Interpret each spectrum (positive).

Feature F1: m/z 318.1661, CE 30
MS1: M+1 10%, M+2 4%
86.097 100 [C5H12N+] / 229.118 38 [C10H17N2O4+ (C3H7NO2 lost)] / 205.082 26 [C7H13N2O5+] / 318.164 15 [C13H24N3O6+ precursor] / 201.124 12 [C9H17N2O3+] / 72.081 5 [C4H10N+] / 69.070 4 [C5H9+] / 84.081 4 / 183.112 4 / 187.071 3 / 170.045 3 / 300.178 3 / 90.055 2
Interpretation: C13H24N3O6+; most likely C13H23N3O6 as [M+H]+. No structure assigned. Class: Polypeptides. Elutes at 141 s.
Possible structures for C13H23N3O6 [M+H]+ (probability): Ile-Asp-Ala, CCC(C)C(N)C(=O)NC(CC(=O)O)C(=O)NC(C)C(=O)O 0.43; Leu-Asp-Ala, CC(C)CC(N)C(=O)NC(CC(=O)O)C(=O)NC(C)C(=O)O 0.09; other 0.48

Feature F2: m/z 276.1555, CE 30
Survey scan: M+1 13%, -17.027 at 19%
143.118 100 [C7H15N2O+] / 86.097 55 [C5H12N+] / 171.113 39 [C8H15N2O2+] / 258.145 13 [C11H20N3O4+ (H2O lost)] / 230.104 7 / 106.050 6 [C3H8NO3+] / 84.081 6 [C5H10N+] / 70.065 3 / 240.050 3 / 110.071 3 / 201.123 3 / 84.045 2 / 212.093 2 / 60.045 2 / 209.956 2 / 173.055 2
Interpretation: C11H22N3O5+; most likely C11H21N3O5 as [M+H]+. No structure assigned. Class: Polypeptides. Elutes at 141 s.
Possible structures for C11H21N3O5 [M+H]+ (probability): Gly-Leu-Ser, CC(C)CC(NC(=O)CN)C(=O)NC(CO)C(=O)O 0.15; other 0.85

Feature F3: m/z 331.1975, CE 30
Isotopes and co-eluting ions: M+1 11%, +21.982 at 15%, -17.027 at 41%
147.076 100 [C5H11N2O3+] / 86.097 40 [C5H12N+] / 130.050 36 [C5H8NO3+] / 84.081 32 [C5H10N+] / 157.133 26 [C8H17N2O+] / 129.102 25 [C6H13N2O+] / 70.065 16 [C4H8N+] / 84.045 15 [C4H6NO+] / 285.109 12 / 185.129 11 [C9H17N2O2+] / 267.134 10 [C13H19N2O4+ (CH8N2O lost)] / 116.071 9 [C5H10NO2+] / 72.081 8 [C4H10N+] / 160.087 7 [C9H10N3+] / 260.161 7 [C11H22N3O4+ (C3H5NO lost)] / 285.142 5 / 101.071 5 [C4H9N2O+] / 147.112 5 [C6H15N2O2+] / 130.087 4 [C6H12NO2+] / 208.096 4 [C11H14NO3+] / 110.060 4 [C6H8NO+] / 270.067 4 / 242.186 4 [C12H24N3O2+ (C2H3NO3 lost)] / 74.060 4 [C3H8NO+] / 249.120 4 / 56.050 4
Interpretation: C14H27N4O5+; most likely C14H26N4O5 as [M+H]+. No structure assigned. Class: Polypeptides. Elutes at 141 s.
Possible structures for C14H26N4O5 [M+H]+ (probability): Ala-Leu-Gln, CC(C)CC(NC(=O)C(C)N)C(=O)NC(CCC(N)=O)C(=O)O 0.25; Ala-Ile-Gln, CCC(C)C(NC(=O)C(C)N)C(=O)NC(CCC(N)=O)C(=O)O 0.11; other 0.64

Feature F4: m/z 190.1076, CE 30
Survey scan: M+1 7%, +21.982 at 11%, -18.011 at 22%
144.102 100 [C7H14NO2+ (CH2O2 lost)] / 172.097 84 [C8H14NO3+ (H2O lost)] / 154.086 64 [C8H12NO2+ (2 H2O lost)] / 102.091 35 [C5H12NO+ (C3H4O3 lost)] / 120.081 30 / 85.065 24 / 84.081 23 [C5H10N+] / 148.097 17 [C6H14NO3+ (C2H2O lost)] / 190.107 14 [C8H16NO4+ precursor] / 60.044 9 [C2H6NO+] / 87.100 8 / 86.097 7 / 62.060 6 / 130.087 5 [C6H12NO2+ (C2H4O2 lost)] / 148.060 5 [C5H10NO4+ (C3H6 lost)] / 70.065 4 / 101.060 3 / 130.050 3 [C5H8NO3+ (C3H8O lost)] / 74.023 3 / 55.055 3 / 88.039 3 [C3H6NO2+]
Interpretation: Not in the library, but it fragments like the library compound (CCCNC(CO)C(=O)O) offset by +42.0106 = +C2H2O. Ion C8H16NO4+, neutral C8H15NO4. The formula is firmer than the structure. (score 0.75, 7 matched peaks). Elutes at 141 s.

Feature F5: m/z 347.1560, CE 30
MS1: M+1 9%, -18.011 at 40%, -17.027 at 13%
86.097 100 [C5H12N+] / 175.108 96 [C7H15N2O3+] / 72.081 87 [C4H10N+] / 177.087 86 [C6H13N2O4+] / 283.140 64 [C12H19N4O4+ (CH2O2 + H2O lost)] / 129.102 51 [C6H13N2O+] / 173.056 46 [C6H9N2O4+] / 329.183 45 / 127.050 41 [C5H7N2O2+] / 60.045 41 [C2H6NO+] / 159.076 40 [C6H11N2O3+] / 118.086 39 [C5H12NO2+] / 145.061 38 [C5H9N2O3+] / 171.113 38 [C8H15N2O2+] / 230.077 34 [C8H12N3O5+] / 143.118 34 [C7H15N2O+] / 329.144 33 / 84.081 33 [C5H10N+] / 216.098 32 [C8H14N3O4+] / 347.157 29 [C13H23N4O7+ precursor] / 258.145 27 [C11H20N3O4+ (C2H3NO3 lost)] / 70.065 23 [C4H8N+] / 234.109 20 [C8H16N3O5+] / 173.129 17 [C8H17N2O2+] / 116.071 16 [C5H10NO2+] / 226.119 15 [C10H16N3O3+] / 84.045 15 [C4H6NO+] / 138.055 12 [C7H8NO2+] / 130.087 11 [C6H12NO2+] / 187.109 11 [C8H15N2O3+] / 189.124 9 [C8H17N2O3+] / 157.097 9 [C7H13N2O2+] / 156.078 9 [C6H10N3O2+] / 90.056 9 [C3H8NO2+] / 70.029 8 [C3H4NO+] / 147.113 8 [C6H15N2O2+]
Interpretation: C13H23N4O7+; most likely C13H22N4O7 as [M+H]+. No structure assigned. Class: Polypeptides. Elutes at 142 s.
Possible structures for C13H22N4O7 [M+H]+ (probability): CC(C)C(NC(=O)CNC(=O)C(CC(=O)O)NC(=O)CN)C(=O)O (in silico) 0.07; CC(C)C(NC(=O)CNC(=O)CNC(=O)C(N)CC(=O)O)C(=O)O (in silico) 0.05; other 0.88

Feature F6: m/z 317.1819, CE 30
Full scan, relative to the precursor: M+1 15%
299.172 100 [C13H23N4O4+ (H2O lost)] / 118.086 80 [C5H12NO2+] / 72.081 68 [C4H10N+] / 154.098 49 [C7H12N3O+] / 155.082 41 [C7H11N2O2+] / 182.093 31 [C8H12N3O2+] / 200.103 21 [C8H14N3O3+] / 300.155 18 [C13H22N3O5+ (NH3 lost)] / 83.061 16 [C4H7N2+] / 84.045 15 [C4H6NO+] / 183.077 14 [C8H11N2O3+] / 189.123 14 [C8H17N2O3+] / 172.109 12 [C7H14N3O2+] / 317.182 12 [C13H25N4O5+ precursor] / 84.081 12 [C5H10N+] / 101.071 11 [C4H9N2O+] / 254.150 10 [C12H20N3O3+ (CH5NO2 lost)] / 86.097 9 [C5H12N+] / 70.065 8 [C4H8N+] / 129.103 7 [C6H13N2O+] / 116.071 6 [C5H10NO2+] / 282.144 5 [C13H20N3O4+ (H2O + NH3 lost)] / 88.040 4 / 127.087 4 / 130.087 4 / 110.060 4 / 56.050 4 / 209.927 3 / 102.055 3 / 239.102 3 / 152.056 3 / 147.113 3 / 74.060 2 / 222.076 2 / 129.066 2 / 114.067 2
Interpretation: C13H25N4O5+; most likely C13H24N4O5 as [M+H]+. No structure assigned. Elutes at 142 s.
Possible structures for C13H24N4O5 [M+H]+ (probability): Gln-Ala-Val, CC(NC(=O)C(N)CCC(N)=O)C(=O)NC(C(=O)O)C(C)C 0.47; other 0.53

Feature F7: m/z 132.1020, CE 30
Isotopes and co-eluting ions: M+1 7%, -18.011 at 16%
86.097 100 [C5H12N+ (CH2O2 lost)] / 72.081 72 [C4H10N+ (C2H4O2 lost)] / 122.019 14 / 90.055 12 [C3H8NO2+ (C3H6 lost)] / 99.004 9 / 132.102 6 [C6H14NO2+ precursor] / 86.060 6 [C4H8NO+ (C2H6O lost)] / 90.904 5 / 104.009 5 / 87.992 4
Interpretation: C6H14NO2+; most likely C6H13NO2 as [M+H]+. No structure assigned. Class: Carboxylic acids and derivatives. Elutes at 143 s.
Possible structures for C6H13NO2 [M+H]+ (probability): Leucine, CC(C)CC(N)C(=O)O 0.14; Isoleucine, CCC(C)C(N)C(=O)O 0.13; Norleucine, CCCCC(N)C(=O)O 0.03; other 0.70

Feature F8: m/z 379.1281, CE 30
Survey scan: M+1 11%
207.080 100 [C7H15N2O3S+] / 150.059 98 [C5H12NO2S+] / 230.077 80 [C8H12N3O5+] / 173.056 66 [C6H9N2O4+] / 104.053 46 [C4H10NS+] / 84.081 37 [C5H10N+] / 145.061 31 [C5H9N2O3+] / 159.077 27 [C6H11N2O3+] / 56.050 25 [C3H6N+] / 113.071 24 [C5H9N2O+] / 267.111 22 / 70.029 21 [C3H4NO+] / 70.065 21 [C4H8N+] / 127.051 20 [C5H7N2O2+] / 185.057 19 [C7H9N2O4+] / 110.060 18 [C6H8NO+] / 133.032 16 [C5H9O2S+] / 86.097 14 [C5H12N+] / 116.071 12 [C5H10NO2+] / 161.075 11 [C6H13N2OS+] / 115.051 11 [C4H7N2O2+] / 84.045 11 [C4H6NO+] / 184.073 10 [C7H10N3O3+] / 308.161 10 / 361.118 10 [C13H21N4O6S+ (H2O lost)] / 212.067 10 [C8H10N3O4+] / 120.081 9 [C8H10N+] / 247.075 9 [C9H15N2O4S+] / 344.090 8 [C13H18N3O6S+ (H2O + NH3 lost)] / 158.093 8 [C6H12N3O2+] / 110.071 8 [C5H8N3+] / 130.086 8 [C6H12NO2+] / 232.864 7 / 209.128 7 [C11H17N2O2+] / 142.073 7
Interpretation: C13H23N4O7S+; most likely C13H22N4O7S as [M+H]+. No structure assigned. Class: Polypeptides. Elutes at 143 s.

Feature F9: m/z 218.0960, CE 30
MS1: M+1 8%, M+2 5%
114.066 100 [C4H8N3O+] / 218.097 23 [C8H16N3O2S+ precursor] / 200.086 9 [C8H14N3OS+ (H2O lost)] / 152.082 5 [C7H10N3O+ (CH6OS lost)]
Interpretation: Ion formula probably C8H16N3O2S+. Elutes at 145 s.

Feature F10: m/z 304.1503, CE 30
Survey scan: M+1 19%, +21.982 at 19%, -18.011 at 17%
159.077 100 [C6H11N2O3+] / 187.071 95 [C7H11N2O4+] / 143.118 79 [C7H15N2O+] / 118.086 51 [C5H12NO2+] / 72.081 51 [C4H10N+] / 175.107 39 [C7H15N2O3+] / 171.113 30 [C8H15N2O2+] / 129.102 29 [C6H13N2O+] / 86.097 26 [C5H12N+] / 141.066 15 [C6H9N2O2+] / 140.034 14 [C6H6NO3+] / 189.123 13 [C8H17N2O3+] / 165.055 11 [C9H9O3+] / 88.040 11 [C3H6NO2+] / 84.081 10 [C5H10N+] / 286.140 9 [C12H20N3O5+ (H2O lost)] / 75.056 9 [C2H7N2O+] / 130.050 8 [C5H8NO3+] / 142.050 7 [C6H8NO3+] / 84.045 6 [C4H6NO+] / 70.065 6 [C4H8N+] / 99.055 6 [C4H7N2O+] / 240.135 6 [C11H18N3O3+ (CH2O2 + H2O lost)] / 198.088 6 [C8H12N3O3+] / 110.071 5 [C5H8N3+] / 116.071 4 / 241.120 3 / 114.055 3 / 157.098 3 / 260.003 3 / 124.040 3 / 111.117 3 / 147.045 3 / 107.049 3 / 123.044 3 / 169.061 3
Interpretation: C12H22N3O6+; most likely C12H21N3O6 as [M+H]+. No structure assigned. Elutes at 146 s.
Possible structures for C12H21N3O6 [M+H]+ (probability): Asp-Ala-Val, CC(NC(=O)C(N)CC(=O)O)C(=O)NC(C(=O)O)C(C)C 0.26; other 0.74

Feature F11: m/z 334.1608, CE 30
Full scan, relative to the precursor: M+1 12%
201.123 100 [C9H17N2O3+] / 86.097 50 [C5H12N+] / 217.082 41 [C8H13N2O5+] / 229.118 34 [C10H17N2O4+] / 189.087 27 [C7H13N2O4+] / 316.150 20 [C13H22N3O6+ (H2O lost)] / 144.066 20 [C6H10NO3+] / 72.081 14 [C4H10N+] / 171.077 12 [C7H11N2O3+] / 74.060 10 [C3H8NO+] / 243.135 9 [C11H19N2O4+ (C2H5NO3 lost)] / 118.086 8 [C5H12NO2+] / 155.118 8 [C8H15N2O+] / 84.081 7 [C5H10N+] / 88.040 6 [C3H6NO2+] / 270.146 6 / 70.029 6 [C3H4NO+] / 219.134 6 [C9H19N2O4+] / 70.065 5 [C4H8N+] / 126.055 5 [C6H8NO2+] / 183.113 5 [C9H15N2O2+] / 98.060 5 [C5H8NO+] / 136.075 4 [C8H10NO+] / 143.082 4 [C6H11N2O2+] / 116.071 4 / 199.072 4 / 84.045 4 / 130.050 3 / 60.045 3 / 184.097 3 / 74.024 3 / 130.087 3 / 106.050 3 / 129.066 3 / 58.065 2 / 133.061 2
Interpretation: C13H24N3O7+; most likely C13H23N3O7 as [M+H]+. No structure assigned. Elutes at 148 s.

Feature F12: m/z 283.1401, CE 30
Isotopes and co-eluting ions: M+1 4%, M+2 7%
283.140 100 [C12H19N4O4+ precursor] / 178.098 39 [C9H12N3O+] / 151.062 24 [C6H7N4O+] / 241.130 14 [C10H17N4O3+ (C2H2O lost)] / 70.065 12 [C4H8N+] / 116.071 9 [C5H10NO2+] / 265.129 8 [C12H17N4O3+ (H2O lost)] / 126.066 6 [C5H8N3O+] / 84.081 5 [C5H10N+] / 180.114 4 [C9H14N3O+] / 158.082 4 [C7H12NO3+] / 196.109 3 [C9H14N3O2+ (C3H5NO2 lost)] / 223.119 2 [C10H15N4O2+ (C2H4O2 lost)] / 136.076 2 [C8H10NO+] / 224.103 2 [C10H14N3O3+ (C2H5NO lost)] / 139.087 2 [C7H11N2O+] / 112.075 2 [C6H10NO+] / 72.081 2 [C4H10N+] / 130.086 2 [C6H12NO2+] / 114.054 1 / 71.049 1 / 56.050 1 / 83.086 1 / 71.086 1 / 255.146 1 / 69.070 1 / 86.097 1 / 265.250 1 / 237.083 1 / 74.060 1 / 150.103 1
Interpretation: C12H19N4O4+; most likely C12H18N4O4 as [M+H]+. No structure assigned. Class: Carboxylic acids and derivatives. Elutes at 149 s.

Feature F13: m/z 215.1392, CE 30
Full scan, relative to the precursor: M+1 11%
116.071 100 [C5H10NO2+ (C5H9NO lost)] / 72.081 51 [C4H10N+ valine immonium] / 215.139 22 [C10H19N2O3+ precursor] / 70.065 10 [C4H8N+ pyrrolinium (proline/pyrrolidine immonium)] / 55.055 3 [C4H7+]
Interpretation: Putatively Valylproline (C10H18N2O3, [M+H]+): CC(C)C(N)C(=O)N1CCCC1C(=O)O A positional isomer or stereoisomer could give the same spectrum. Class: Carboxylic acids and derivatives. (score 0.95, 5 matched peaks). Elutes at 149 s.

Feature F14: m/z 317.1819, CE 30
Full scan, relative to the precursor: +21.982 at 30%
84.081 100 [C5H10N+] / 200.103 56 [C8H14N3O3+] / 147.077 52 [C5H11N2O3+] / 86.097 46 [C5H12N+] / 129.102 45 [C6H13N2O+] / 89.071 28 [C3H9N2O+] / 142.123 27 [C8H16NO+] / 74.060 24 [C3H8NO+] / 183.077 20 [C8H11N2O3+] / 70.065 20 [C4H8N+] / 130.050 19 [C5H8NO3+] / 116.070 17 [C5H10NO2+] / 143.118 15 [C7H15N2O+] / 157.134 12 [C8H17N2O+] / 84.045 10 [C4H6NO+] / 72.081 9 [C4H10N+] / 159.076 9 [C6H11N2O3+] / 171.113 8 [C8H15N2O2+] / 175.120 8 [C6H15N4O2+] / 130.087 8 [C6H12NO2+] / 185.129 7 [C9H17N2O2+] / 101.107 7 [C5H13N2+] / 101.071 7 [C4H9N2O+] / 56.050 7 [C3H6N+] / 110.071 6 [C5H8N3+] / 166.050 6 [C8H8NO3+] / 204.136 6 / 183.114 5 / 131.081 5 [C5H11N2O2+] / 102.055 4 [C4H8NO2+] / 88.040 4 [C3H6NO2+] / 228.033 4 / 51.913 3
Interpretation: C13H25N4O5+; most likely C13H24N4O5 as [M+H]+. No structure assigned. Elutes at 150 s.
Possible structures for C13H24N4O5 [M+H]+ (probability): Gly-Ile-Gln, CCC(C)C(NC(=O)CN)C(=O)NC(CCC(N)=O)C(=O)O 0.09; Gly-Leu-Gln, CC(C)CC(NC(=O)CN)C(=O)NC(CCC(N)=O)C(=O)O 0.05; Leu-Ala-Asn, CC(C)CC(N)C(=O)NC(C)C(=O)NC(CC(N)=O)C(=O)O 0.04; other 0.82

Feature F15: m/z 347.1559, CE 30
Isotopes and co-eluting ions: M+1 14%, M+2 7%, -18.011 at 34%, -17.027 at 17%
230.078 100 [C8H12N3O5+] / 284.124 64 [C12H18N3O5+ (CH5NO2 lost)] / 72.081 49 [C4H10N+] / 185.056 48 [C7H9N2O4+] / 70.029 45 [C3H4NO+] / 266.114 31 [C12H16N3O4+ (CH7NO3 lost)] / 118.086 30 [C5H12NO2+] / 330.129 28 [C13H20N3O7+ (NH3 lost)] / 157.061 27 [C6H9N2O3+] / 312.120 26 [C13H18N3O6+ (H2O + NH3 lost)] / 329.182 25 / 141.102 23 [C7H13N2O+] / 115.050 23 [C4H7N2O2+] / 169.097 23 [C8H13N2O2+] / 152.071 21 [C8H10NO2+] / 347.156 20 [C13H23N4O7+ precursor] / 87.056 17 [C3H7N2O+] / 84.081 16 [C5H10N+] / 88.040 13 [C3H6NO2+] / 140.071 12 [C7H10NO2+] / 84.045 12 [C4H6NO+] / 70.065 12 [C4H8N+] / 86.097 12 [C5H12N+] / 215.103 11 [C9H15N2O4+] / 198.076 11 [C9H12NO4+] / 231.061 10 [C8H11N2O6+] / 184.072 10 [C7H10N3O3+] / 184.108 9 [C8H14N3O2+] / 212.067 8 [C8H10N3O4+] / 130.050 7 [C5H8NO3+] / 116.071 7 [C5H10NO2+] / 133.061 7 [C4H9N2O3+] / 74.024 7 [C2H4NO2+] / 185.091 7 [C8H13N2O3+] / 202.082 6 [C7H12N3O4+] / 212.102 6 [C9H14N3O3+]
Interpretation: C13H23N4O7+; most likely C13H22N4O7 as [M+H]+. No structure assigned. Elutes at 151 s.

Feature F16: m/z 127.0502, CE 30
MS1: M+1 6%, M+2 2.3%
127.050 100 [C5H7N2O2+ precursor] / 110.024 22 [C5H4NO2+ (NH3 lost)] / 109.040 6 [C5H5N2O+ (H2O lost)] / 84.045 6 [C4H6NO+ (HNCO lost)] / 82.029 1 [C4H4NO+ (CH3NO lost)] / 56.050 1 [C3H6N+ (C2HNO2 lost)] / 85.946 1 / 121.993 1 / 81.070 1 / 84.960 1 / 109.028 1 / 67.935 1 / 116.118 1
Interpretation: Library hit: Thymine; C5H6N2O2; [M+H]+; Cc1cnc(O)nc1O. Compound class: Organoheterocyclic compounds > Diazines. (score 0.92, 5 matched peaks). Elutes at 154 s.

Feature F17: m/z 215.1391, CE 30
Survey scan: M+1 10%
116.071 100 [C5H10NO2+ (C5H9NO lost)] / 72.081 45 [C4H10N+ valine immonium] / 215.139 23 [C10H19N2O3+ precursor] / 70.065 13 [C4H8N+ pyrrolinium (proline/pyrrolidine immonium)] / 173.092 8 / 55.055 3 [C4H7+]
Interpretation: Valylproline, C10H18N2O3, [M+H]+, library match (level 2). SMILES CC(C)C(N)C(=O)N1CCCC1C(=O)O. Compound class: Organic acids and derivatives > Carboxylic acids and derivatives. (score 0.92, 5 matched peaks). Elutes at 154 s.

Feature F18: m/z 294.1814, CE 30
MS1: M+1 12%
294.181 100 [C15H24N3O3+ precursor] / 84.081 38 [C5H10N+] / 130.086 19 [C6H12NO2+] / 126.091 8 [C7H12NO+] / 123.092 7 [C7H11N2+] / 129.102 5 [C6H13N2O+] / 172.097 4 [C8H14NO3+] / 60.045 4 [C2H6NO+] / 86.097 3 [C5H12N+] / 85.065 3 [C5H9O+] / 70.065 3 [C4H8N+] / 230.129 2 [C13H16N3O+ (C2H8O2 lost)] / 102.091 2 [C5H12NO+] / 277.154 2 / 147.113 2 [C6H15N2O2+] / 72.081 2 / 67.054 1 / 116.070 1 / 154.087 1 / 101.107 1 / 114.066 1 / 120.081 1 / 152.056 1 / 252.973 1
Interpretation: Ion formula probably C15H24N3O3+. Class: Carboxylic acids and derivatives. Elutes at 155 s.

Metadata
Instrument: Thermo Q Exactive Orbitrap
Preparation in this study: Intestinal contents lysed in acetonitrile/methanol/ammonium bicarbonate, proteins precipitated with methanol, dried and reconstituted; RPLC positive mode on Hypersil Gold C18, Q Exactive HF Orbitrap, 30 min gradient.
Run type: pooled QC
Sample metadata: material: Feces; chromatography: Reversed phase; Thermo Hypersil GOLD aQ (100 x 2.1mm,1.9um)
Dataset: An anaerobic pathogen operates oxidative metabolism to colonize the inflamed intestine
